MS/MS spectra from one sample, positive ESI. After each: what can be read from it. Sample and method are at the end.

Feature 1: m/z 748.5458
mass 748.540 | rel 100 | id C40H75N3NaO8+ (precursor) / mass 746.546 | rel 4 / mass 734.534 | rel 3 / mass 732.513 | rel 8 | id C39H71N3NaO8+ (loss of CH4) / mass 731.515 | rel 17 | id C40H72N2NaO8+ (loss of NH3)
mass 715.295 | rel 3 / mass 573.356 | rel 3 / mass 564.463 | rel 3 / mass 563.351 | rel 3 | id C30H52NaO8+ / mass 524.277 | rel 5
mass 493.314 | rel 3 / mass 485.272 | rel 4 / mass 467.249 | rel 3 | id C22H38NNaO8+• / mass 460.097 | rel 3 / mass 440.107 | rel 4
mass 435.304 | rel 3 / mass 425.210 | rel 3 | id C20H34NaO8+ / mass 407.250 | rel 4 / mass 391.232 | rel 3 / mass 390.188 | rel 3
mass 382.157 | rel 4 / mass 372.150 | rel 3 / mass 353.223 | rel 3 / mass 343.195 | rel 4 / mass 341.216 | rel 5 | id C15H33O8+
mass 331.126 | rel 3 / mass 325.032 | rel 3 / mass 309.184 | rel 6 | id C21H25O2+ / mass 309.012 | rel 4 / mass 300.184 | rel 3
mass 299.053 | rel 3 / mass 273.244 | rel 5 | id C19H31N+• / mass 273.098 | rel 4 / mass 257.067 | rel 3 / mass 160.078 | rel 4
mass 133.093 | rel 5
Assignment: C40H75N3NaO8+ fits the precursor and fragments; [M+Na]+ of C40H75N3O8. Structure not assigned. tR 23.1 min.

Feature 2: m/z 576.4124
mass 560.402 | rel 5 / mass 559.402 | rel 26 / mass 558.399 | rel 88 | id C30H56NO8+ (loss of H2O) / mass 389.269 | rel 4 / mass 388.268 | rel 17 | id C20H38NO6+
mass 371.261 | rel 24 / mass 370.258 | rel 100 | id C20H36NO5+ / mass 353.250 | rel 6 / mass 352.247 | rel 29 / mass 323.240 | rel 9
mass 322.237 | rel 40 / mass 310.239 | rel 14 / mass 304.226 | rel 7 | id C19H30NO2+ / mass 292.230 | rel 4 / mass 144.066 | rel 20
mass 126.055 | rel 11 | id C6H8NO2+ / mass 109.027 | rel 5 | id C6H5O2+ / mass 108.044 | rel 4 | id C6H6NO+ / mass 98.055 | rel 6 / mass 96.041 | rel 23
Assignment: Likely formula C30H57NO9 ([M+H]+, ion C30H58NO9+). tR 26.0 min.

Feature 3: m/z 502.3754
mass 502.369 | rel 5 | id C27H52NO7+ (precursor) / mass 486.352 | rel 15 / mass 485.347 | rel 58 | id C27H49O7+ (loss of NH3) / mass 360.209 | rel 17 / mass 359.206 | rel 100 | id C18H31O7+
mass 335.257 | rel 10 / mass 315.179 | rel 8 | id C16H27O6+ / mass 292.233 | rel 8 / mass 291.230 | rel 41 / mass 271.157 | rel 6
mass 133.084 | rel 12 / mass 121.065 | rel 10 | id C8H9O+
Assignment: Likely formula C27H48O7 ([M+NH4]+, ion C27H52NO7+). tR 25.9 min.
Chance of each structure for C27H48O7 [M+NH4]+: 0.16 CCCCCCC(C)(C)c1ccc(OCCOCCOCCOCCOCCOCCO)cc1; 0.04 CCCCCCCCCc1ccc(OCCOCCOCCOCCOCCOCCO)cc1; 0.80 something else

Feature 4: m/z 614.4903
mass 612.416 | rel 4 / mass 601.426 | rel 5 / mass 599.463 | rel 10 / mass 598.456 | rel 34 / mass 597.456 | rel 100 | id C31H65O10+ (loss of NH3)
mass 416.255 | rel 16 / mass 415.250 | rel 77 | id C18H39O10+ / mass 371.229 | rel 7 / mass 327.202 | rel 6 / mass 316.287 | rel 4
mass 315.290 | rel 13 / mass 309.188 | rel 7 | id C14H29O7+ / mass 283.175 | rel 7 | id C12H27O7+ / mass 133.085 | rel 7 | id C6H13O3+
Assignment: Likely formula C31H64O10 ([M+NH4]+, ion C31H68NO10+). tR 28.1 min.
Chance of each structure for C31H64O10 [M+NH4]+: 0.30 CCCCCCCCCCCCCOCCOCCOCCOCCOCCOCCOCCOCCOCCO; 0.07 CC(C)CCCCCCCCCCOCCOCCOCCOCCOCCOCCOCCOCCOCCO; 0.06 CCCCCCCCCCC(C)COCCOCCOCCOCCOCCOCCOCCOCCOCCO; 0.57 something else

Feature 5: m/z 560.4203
mass 545.402 | rel 8 / mass 544.387 | rel 23 / mass 543.388 | rel 100 | id C30H55O8+ (loss of NH3) / mass 529.336 | rel 4 / mass 499.345 | rel 6
mass 419.322 | rel 5 / mass 413.284 | rel 9 / mass 404.233 | rel 8 / mass 403.233 | rel 49 | id C20H35O8+ / mass 361.262 | rel 5
mass 359.208 | rel 12 / mass 350.246 | rel 4 / mass 349.276 | rel 15 / mass 335.257 | rel 14 / mass 331.257 | rel 8
mass 327.242 | rel 4 / mass 315.180 | rel 12 | id C16H27O6+ / mass 313.193 | rel 6 / mass 305.246 | rel 19 | id C20H33O2+ / mass 292.239 | rel 6
mass 291.229 | rel 35 | id C19H31O2+ / mass 273.225 | rel 7 / mass 133.089 | rel 6 / mass 121.066 | rel 6 / mass 107.086 | rel 5 | id C8H11+
mass 105.065 | rel 5
Assignment: Likely formula C30H54O8 ([M+NH4]+, ion C30H58NO8+). tR 26.9 min.

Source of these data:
Sample origin: Paracoccus homiensis
Instrument: micrOTOF-Q II
Study design: Marine bacteria isolates were grown in A1 liquid medium and extracted with ethyl acetate for molecular networking. Isolates are annotated with insecticidal and cytotoxic activity and origin.
Medium: A1 liquid medium
Method: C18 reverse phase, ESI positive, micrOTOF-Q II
Extract: ethyl acetate
Insecticidal activity class: C
Material: bacterial culture extract
Title: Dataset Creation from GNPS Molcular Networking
